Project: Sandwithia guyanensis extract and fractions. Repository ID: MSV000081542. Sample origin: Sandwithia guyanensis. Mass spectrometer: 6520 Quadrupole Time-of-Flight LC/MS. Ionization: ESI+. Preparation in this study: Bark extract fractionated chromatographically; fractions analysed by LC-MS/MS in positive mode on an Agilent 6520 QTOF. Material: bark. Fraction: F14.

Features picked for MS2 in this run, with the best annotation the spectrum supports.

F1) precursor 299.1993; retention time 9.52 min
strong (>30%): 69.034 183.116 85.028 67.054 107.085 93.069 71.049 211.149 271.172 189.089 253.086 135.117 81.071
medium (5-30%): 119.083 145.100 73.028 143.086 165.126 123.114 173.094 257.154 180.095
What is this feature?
Ion formula C20H27O2+; adduct and structure open.
Peaks: 67.054 C5H7+; 69.034 C4H5O+; 71.049 C4H7O+; 73.028 C3H5O2+; 81.071 C6H9+; 85.028 C4H5O2+; 107.085 C8H11+; 135.117 C10H15+; 143.086 C11H11+; 183.116 C14H15+; 211.149 C16H19+ (loss of C4H8O2); 257.154 C17H21O2+ (loss of C3H6)

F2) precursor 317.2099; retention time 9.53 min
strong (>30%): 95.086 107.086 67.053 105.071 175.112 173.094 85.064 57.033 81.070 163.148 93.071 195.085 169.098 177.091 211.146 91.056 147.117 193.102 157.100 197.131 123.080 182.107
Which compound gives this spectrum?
Ion formula C20H29O3+; adduct and structure open.
Peaks: 57.033 C3H5O+; 67.053 C5H7+; 81.070 C6H9+; 85.064 C5H9O+; 95.086 C7H11+; 105.071 C8H9+; 107.086 C8H11+; 123.080 C8H11O+; 147.117 C11H15+; 163.148 C12H19+; 175.112 C12H15O+; 177.091 C11H13O2+

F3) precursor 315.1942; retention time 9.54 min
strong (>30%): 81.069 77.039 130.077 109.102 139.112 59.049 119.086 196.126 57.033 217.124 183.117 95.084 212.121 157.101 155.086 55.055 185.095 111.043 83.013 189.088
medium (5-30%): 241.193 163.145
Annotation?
Ion formula C20H27O3+; adduct and structure open.
Peaks: 55.055 C4H7+; 57.033 C3H5O+; 59.049 C3H7O+; 77.039 C6H5+; 81.069 C6H9+; 83.013 C4H3O2+; 109.102 C8H13+; 111.043 C6H7O2+; 119.086 C9H11+; 130.077 C10H10+•; 139.112 C9H15O+; 155.086 C12H11+; 157.101 C12H13+; 183.117 C14H15+; 185.095 C13H13O+

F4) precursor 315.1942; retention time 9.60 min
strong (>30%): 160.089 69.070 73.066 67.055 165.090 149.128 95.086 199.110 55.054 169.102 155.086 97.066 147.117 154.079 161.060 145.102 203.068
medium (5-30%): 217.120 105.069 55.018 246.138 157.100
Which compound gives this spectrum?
Ion formula C20H27O3+; adduct and structure open.
Peaks: 55.018 C3H3O+; 55.054 C4H7+; 67.055 C5H7+; 69.070 C5H9+; 73.066 C4H9O+; 95.086 C7H11+; 97.066 C6H9O+; 145.102 C11H13+; 147.117 C11H15+; 154.079 C12H10+•; 155.086 C12H11+; 160.089 C11H12O+•; 161.060 C10H9O2+; 169.102 C13H13+

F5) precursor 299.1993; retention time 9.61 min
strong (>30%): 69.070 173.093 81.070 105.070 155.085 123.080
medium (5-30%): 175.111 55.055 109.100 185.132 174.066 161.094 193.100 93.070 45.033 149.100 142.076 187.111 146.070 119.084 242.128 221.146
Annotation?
Ion formula C20H27O2+; adduct and structure open.
Possible structures for C20H26O2 [M+H]+ (probability): Norethindrone, C#CC1(O)CCC2C3CCC4=CC(=O)CCC4C3CCC21C 9%; 4-oxoretinal, CC(C=CC=C(C)C=CC1=C(C)C(=O)CCC1(C)C)=CC=O 5%; CC(C=CC=C(C)C=CC1=C(C)CCC(=O)C1(C)C)=CC=O 3%; none of these 83%
Peaks: 45.033 C2H5O+; 55.055 C4H7+; 69.070 C5H9+; 81.070 C6H9+; 93.070 C7H9+; 105.070 C8H9+; 109.100 C8H13+; 123.080 C8H11O+; 155.085 C12H11+; 175.111 C12H15O+; 185.132 C14H17+; 187.111 C13H15O+

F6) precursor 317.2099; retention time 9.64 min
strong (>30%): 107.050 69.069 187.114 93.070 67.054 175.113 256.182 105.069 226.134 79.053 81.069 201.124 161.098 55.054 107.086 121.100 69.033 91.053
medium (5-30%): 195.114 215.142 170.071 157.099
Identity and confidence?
Ion formula C20H29O3+; adduct and structure open.
Possible structures (probability): hydroxyretinoate, CC(C=CC1=C(C)C(O)CCC1(C)C)=CC=CC(C)=CC(=O)O as [M+H]+ 6%; PGI2, CCCCCC(O)C=CC1C(O)CC2OC(=CCCCC(=O)O)CC21 as [M+H-2H2O]+ 4%; 15-deoxy-PGJ2, CCCCCC=CC=C1C(=O)C=CC1CC=CCCCC(=O)O as [M+H]+ 4%; none of these 86%
Peaks: 55.054 C4H7+; 67.054 C5H7+; 69.033 C4H5O+; 69.069 C5H9+; 79.053 C6H7+; 81.069 C6H9+; 93.070 C7H9+; 105.069 C8H9+; 107.050 C7H7O+; 107.086 C8H11+; 256.182 C18H24O+•

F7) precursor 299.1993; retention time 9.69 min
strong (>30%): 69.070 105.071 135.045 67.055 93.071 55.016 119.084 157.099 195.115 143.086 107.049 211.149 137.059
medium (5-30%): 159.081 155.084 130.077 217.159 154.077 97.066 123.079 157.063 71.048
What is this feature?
Ion formula C20H27O2+; adduct and structure open.
Peaks: 67.055 C5H7+; 69.070 C5H9+; 71.048 C4H7O+; 93.071 C7H9+; 97.066 C6H9O+; 105.071 C8H9+; 107.049 C7H7O+; 130.077 C10H10+•; 135.045 C8H7O2+; 143.086 C11H11+; 154.077 C12H10+•; 159.081 C11H11O+; 211.149 C16H19+ (loss of C4H8O2); 217.159 C15H21O+ (loss of C5H6O)

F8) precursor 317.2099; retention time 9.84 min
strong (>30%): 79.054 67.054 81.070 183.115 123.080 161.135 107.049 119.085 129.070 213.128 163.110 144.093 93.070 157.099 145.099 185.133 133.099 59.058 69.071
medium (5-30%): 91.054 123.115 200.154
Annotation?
Ion formula C20H29O3+; adduct and structure open.
Peaks: 67.054 C5H7+; 69.071 C5H9+; 79.054 C6H7+; 81.070 C6H9+; 91.054 C7H7+; 93.070 C7H9+; 107.049 C7H7O+; 119.085 C9H11+; 123.080 C8H11O+; 129.070 C10H9+; 144.093 C11H12+•; 185.133 C14H17+; 213.128 C15H17O+

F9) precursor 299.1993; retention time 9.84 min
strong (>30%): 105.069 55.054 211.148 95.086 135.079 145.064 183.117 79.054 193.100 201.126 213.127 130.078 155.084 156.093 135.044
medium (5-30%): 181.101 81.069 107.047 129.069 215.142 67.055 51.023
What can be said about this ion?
Ion formula C20H27O2+; adduct and structure open.
Peaks: 51.023 C4H3+; 55.054 C4H7+; 67.055 C5H7+; 79.054 C6H7+; 95.086 C7H11+; 105.069 C8H9+; 129.069 C10H9+; 130.078 C10H10+•; 135.044 C8H7O2+; 145.064 C10H9O+; 156.093 C12H12+•; 181.101 C14H13+; 183.117 C14H15+; 211.148 C16H19+ (loss of C4H8O2); 213.127 C15H17O+ (loss of C5H10O)

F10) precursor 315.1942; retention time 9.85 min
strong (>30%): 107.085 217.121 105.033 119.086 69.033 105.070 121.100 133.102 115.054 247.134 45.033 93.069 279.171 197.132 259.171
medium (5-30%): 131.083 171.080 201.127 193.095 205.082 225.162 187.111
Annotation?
Ion formula C20H27O3+; adduct and structure open.
Peaks: 45.033 C2H5O+; 69.033 C4H5O+; 105.033 C7H5O+; 105.070 C8H9+; 107.085 C8H11+; 115.054 C9H7+; 119.086 C9H11+; 133.102 C10H13+; 171.080 C12H11O+; 197.132 C15H17+; 201.127 C14H17O+; 247.134 C15H19O3+ (loss of C5H8)

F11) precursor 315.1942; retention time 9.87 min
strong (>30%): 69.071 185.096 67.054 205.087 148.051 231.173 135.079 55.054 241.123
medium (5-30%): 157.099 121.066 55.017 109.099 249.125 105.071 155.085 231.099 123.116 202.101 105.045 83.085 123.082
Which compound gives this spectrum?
Ion formula C20H27O3+; adduct and structure open.
Peaks: 55.017 C3H3O+; 55.054 C4H7+; 67.054 C5H7+; 69.071 C5H9+; 83.085 C6H11+; 121.066 C8H9O+; 123.116 C9H15+; 148.051 C9H8O2+•; 155.085 C12H11+; 185.096 C13H13O+; 205.087 C12H13O3+; 241.123 C16H17O2+ (loss of C4H10O)

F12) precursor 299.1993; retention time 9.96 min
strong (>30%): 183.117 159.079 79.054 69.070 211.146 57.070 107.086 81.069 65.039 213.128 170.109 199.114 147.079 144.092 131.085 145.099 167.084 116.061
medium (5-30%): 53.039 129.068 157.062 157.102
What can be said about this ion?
Ion formula C20H27O2+; adduct and structure open.
Peaks: 53.039 C4H5+; 57.070 C4H9+; 65.039 C5H5+; 69.070 C5H9+; 79.054 C6H7+; 81.069 C6H9+; 107.086 C8H11+; 116.061 C9H8+•; 131.085 C10H11+; 157.102 C12H13+; 170.109 C13H14+•; 183.117 C14H15+; 213.128 C15H17O+ (loss of C5H10O)

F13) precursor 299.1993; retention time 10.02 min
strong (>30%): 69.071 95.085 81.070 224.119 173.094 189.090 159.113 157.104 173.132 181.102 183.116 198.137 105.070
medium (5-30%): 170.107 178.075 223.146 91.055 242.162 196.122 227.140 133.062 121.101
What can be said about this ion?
Ion formula C20H27O2+; adduct and structure open.
Peaks: 69.071 C5H9+; 81.070 C6H9+; 91.055 C7H7+; 95.085 C7H11+; 105.070 C8H9+; 121.101 C9H13+; 173.132 C13H17+; 181.102 C14H13+; 183.116 C14H15+; 224.119 C16H16O+•

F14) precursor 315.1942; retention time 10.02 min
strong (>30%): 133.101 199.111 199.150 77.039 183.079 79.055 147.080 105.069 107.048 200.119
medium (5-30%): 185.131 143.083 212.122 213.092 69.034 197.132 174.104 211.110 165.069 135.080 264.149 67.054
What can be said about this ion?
Ion formula C20H27O3+; adduct and structure open.
Peaks: 67.054 C5H7+; 69.034 C4H5O+; 77.039 C6H5+; 133.101 C10H13+; 135.080 C9H11O+; 147.080 C10H11O+; 165.069 C13H9+; 174.104 C12H14O+•; 197.132 C15H17+; 199.111 C14H15O+; 200.119 C14H16O+•

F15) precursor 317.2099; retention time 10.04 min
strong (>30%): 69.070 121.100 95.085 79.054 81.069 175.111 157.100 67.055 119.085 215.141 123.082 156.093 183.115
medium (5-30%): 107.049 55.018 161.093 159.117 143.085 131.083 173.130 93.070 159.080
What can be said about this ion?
Ion formula C20H29O3+; adduct and structure open.
Possible structures for C20H28O3 [M+H]+ (probability): 5,6-epoxyretinoate, CC(C=CC12OC1(C)CCCC2(C)C)=CC=CC(C)=CC(=O)O 9%; 18-hydroxyretinoate, CC(C=CC1=C(CO)CCCC1(C)C)=CC=CC(C)=CC(=O)O 5%; hydroxyretinoate, CC(C=CC1=C(C)C(O)CCC1(C)C)=CC=CC(C)=CC(=O)O 5%; none of these 81%
Peaks: 55.018 C3H3O+; 67.055 C5H7+; 69.070 C5H9+; 79.054 C6H7+; 93.070 C7H9+; 95.085 C7H11+; 107.049 C7H7O+; 119.085 C9H11+; 121.100 C9H13+; 143.085 C11H11+; 156.093 C12H12+•; 157.100 C12H13+; 159.080 C11H11O+; 159.117 C12H15+; 175.111 C12H15O+

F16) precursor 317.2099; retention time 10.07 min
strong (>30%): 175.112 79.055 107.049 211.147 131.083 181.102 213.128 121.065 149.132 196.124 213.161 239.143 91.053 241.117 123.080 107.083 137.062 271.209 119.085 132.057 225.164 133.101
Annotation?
Ion formula C20H29O3+; adduct and structure open.
Possible structures for C20H28O3 [M+H]+ (probability): Petasin, C=C(C)C1CC2(C)C(=CC1=O)CCC(OC(=O)C(C)=CC)C2C 19%; 5,6-epoxyretinoate, CC(C=CC12OC1(C)CCCC2(C)C)=CC=CC(C)=CC(=O)O 12%; C=C(COC(=O)C(C)=CC)C1CC2(C)C(=CC1=O)CCCC2C 3%; none of these 66%
Peaks: 79.055 C6H7+; 107.049 C7H7O+; 121.065 C8H9O+; 123.080 C8H11O+; 132.057 C9H8O+•; 133.101 C10H13+; 149.132 C11H17+; 175.112 C12H15O+; 196.124 C15H16+•; 213.128 C15H17O+; 225.164 C17H21+ (loss of C3H8O3); 239.143 C17H19O+ (loss of C3H10O2)

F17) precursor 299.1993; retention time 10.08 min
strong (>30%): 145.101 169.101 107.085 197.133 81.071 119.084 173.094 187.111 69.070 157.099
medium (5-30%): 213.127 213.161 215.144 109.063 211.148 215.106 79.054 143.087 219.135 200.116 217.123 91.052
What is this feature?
Ion formula C20H27O2+; adduct and structure open.
Peaks: 69.070 C5H9+; 79.054 C6H7+; 81.071 C6H9+; 107.085 C8H11+; 145.101 C11H13+; 169.101 C13H13+; 187.111 C13H15O+; 197.133 C15H17+; 211.148 C16H19+ (loss of C4H8O2); 213.127 C15H17O+ (loss of C5H10O); 215.106 C14H15O2+ (loss of C6H12); 217.123 C14H17O2+ (loss of C6H10)

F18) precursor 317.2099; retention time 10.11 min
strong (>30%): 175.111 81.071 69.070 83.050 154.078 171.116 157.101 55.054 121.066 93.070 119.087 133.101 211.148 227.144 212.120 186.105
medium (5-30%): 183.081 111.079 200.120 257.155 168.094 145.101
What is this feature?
Likely formula C20H28O3 ([M+H]+, ion C20H29O3+).
Peaks: 55.054 C4H7+; 69.070 C5H9+; 81.071 C6H9+; 83.050 C5H7O+; 93.070 C7H9+; 119.087 C9H11+; 133.101 C10H13+; 145.101 C11H13+; 154.078 C12H10+•; 157.101 C12H13+; 168.094 C13H12+•; 175.111 C12H15O+; 186.105 C13H14O+•; 200.120 C14H16O+•; 211.148 C16H19+; 212.120 C15H16O+•; 227.144 C16H19O+ (loss of C4H10O2)

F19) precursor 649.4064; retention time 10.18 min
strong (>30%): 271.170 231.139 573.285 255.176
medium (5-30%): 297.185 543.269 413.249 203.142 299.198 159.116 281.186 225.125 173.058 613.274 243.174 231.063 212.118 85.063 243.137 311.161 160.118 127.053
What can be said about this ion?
Not annotated.

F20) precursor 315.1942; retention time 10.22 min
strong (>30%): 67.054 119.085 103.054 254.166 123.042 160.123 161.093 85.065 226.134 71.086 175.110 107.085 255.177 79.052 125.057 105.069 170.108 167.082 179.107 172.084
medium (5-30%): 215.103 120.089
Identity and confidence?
Ion formula C20H27O3+; adduct and structure open.
Possible structures for C20H26O3 [M+H]+ (probability): Taxodione, CC(C)C1=CC2=CC(=O)C3C(C)(C)CCCC3(C)C2=C(O)C1=O 12%; none of these 88%
Peaks: 67.054 C5H7+; 71.086 C5H11+; 85.065 C5H9O+; 103.054 C8H7+; 105.069 C8H9+; 107.085 C8H11+; 119.085 C9H11+; 179.107 C11H15O2+; 226.134 C16H18O+•; 254.166 C18H22O+•

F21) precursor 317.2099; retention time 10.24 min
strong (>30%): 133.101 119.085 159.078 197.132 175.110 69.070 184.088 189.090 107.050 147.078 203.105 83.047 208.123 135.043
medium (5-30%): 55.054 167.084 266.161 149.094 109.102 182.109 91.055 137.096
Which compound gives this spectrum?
Ion formula C20H29O3+; adduct and structure open.
Possible structures for C20H28O3 [M+H]+ (probability): hydroxyretinoate, CC(C=CC1=C(C)C(O)CCC1(C)C)=CC=CC(C)=CC(=O)O 9%; 18-hydroxyretinoate, CC(C=CC1=C(CO)CCCC1(C)C)=CC=CC(C)=CC(=O)O 6%; none of these 85%
Peaks: 55.054 C4H7+; 69.070 C5H9+; 91.055 C7H7+; 107.050 C7H7O+; 119.085 C9H11+; 133.101 C10H13+; 135.043 C8H7O2+; 137.096 C9H13O+; 182.109 C14H14+•; 184.088 C13H12O+•; 189.090 C12H13O2+; 197.132 C15H17+

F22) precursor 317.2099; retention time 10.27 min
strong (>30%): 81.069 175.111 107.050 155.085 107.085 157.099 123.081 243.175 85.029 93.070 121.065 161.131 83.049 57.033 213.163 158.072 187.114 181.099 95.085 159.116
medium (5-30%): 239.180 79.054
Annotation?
Likely formula C20H28O3 ([M+H]+, ion C20H29O3+).
Possible structures for C20H28O3 [M+H]+ (probability): Gestronol, CC(=O)C1(O)CCC2C3CCC4=CC(=O)CCC4C3CCC21C 39%; CC12CCC(=O)C=C1CCC1C2C(O)CC2(C)C(C=O)CCC12 12%; CC1(O)CCC2C3CCC4=CC(=O)CCC4(C)C34OC4CC21C 9%; CC12CCC(=O)CC1=CC(=O)C1C2CCC2(C)C1CCC2(C)O 9%; Nandrolone acetate, CC(=O)OC1CCC2C3CCC4=CC(=O)CCC4C3CCC12C 7%; none of these 24%
Peaks: 57.033 C3H5O+; 79.054 C6H7+; 81.069 C6H9+; 83.049 C5H7O+; 85.029 C4H5O2+; 93.070 C7H9+; 95.085 C7H11+; 107.050 C7H7O+; 107.085 C8H11+; 121.065 C8H9O+; 123.081 C8H11O+; 155.085 C12H11+; 158.072 C11H10O+•; 159.116 C12H15+; 213.163 C16H21+; 239.180 C18H23+ (loss of C2H6O3); 243.175 C17H23O+ (loss of C3H6O2)

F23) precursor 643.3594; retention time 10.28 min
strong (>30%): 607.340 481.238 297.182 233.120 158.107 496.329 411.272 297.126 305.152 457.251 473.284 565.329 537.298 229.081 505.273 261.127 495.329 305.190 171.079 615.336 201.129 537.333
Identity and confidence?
No confident match or formula.

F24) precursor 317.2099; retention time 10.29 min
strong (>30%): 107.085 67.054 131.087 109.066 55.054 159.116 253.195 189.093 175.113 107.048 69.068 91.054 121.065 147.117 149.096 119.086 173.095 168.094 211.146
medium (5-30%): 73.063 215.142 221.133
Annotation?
Ion formula C20H29O3+; adduct and structure open.
Possible structures (probability): 5,6-epoxyretinoate, CC(C=CC12OC1(C)CCCC2(C)C)=CC=CC(C)=CC(=O)O as [M+H]+ 6%; PGI2, CCCCCC(O)C=CC1C(O)CC2OC(=CCCCC(=O)O)CC21 as [M+H-2H2O]+ 5%; none of these 89%
Peaks: 55.054 C4H7+; 67.054 C5H7+; 91.054 C7H7+; 107.085 C8H11+; 109.066 C7H9O+; 119.086 C9H11+; 121.065 C8H9O+; 147.117 C11H15+; 149.096 C10H13O+; 159.116 C12H15+; 168.094 C13H12+•; 221.133 C17H17+ (loss of C3H12O3); 253.195 C19H25+ (loss of CH2O2 + H2O)

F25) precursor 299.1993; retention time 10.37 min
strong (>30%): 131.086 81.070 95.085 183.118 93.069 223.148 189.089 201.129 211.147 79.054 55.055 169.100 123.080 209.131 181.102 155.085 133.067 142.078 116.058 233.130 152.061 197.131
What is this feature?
Ion formula C20H27O2+; adduct and structure open.
Peaks: 55.055 C4H7+; 79.054 C6H7+; 81.070 C6H9+; 93.069 C7H9+; 95.085 C7H11+; 123.080 C8H11O+; 131.086 C10H11+; 142.078 C11H10+•; 152.061 C12H8+•; 155.085 C12H11+; 181.102 C14H13+; 223.148 C17H19+ (loss of C3H8O2)
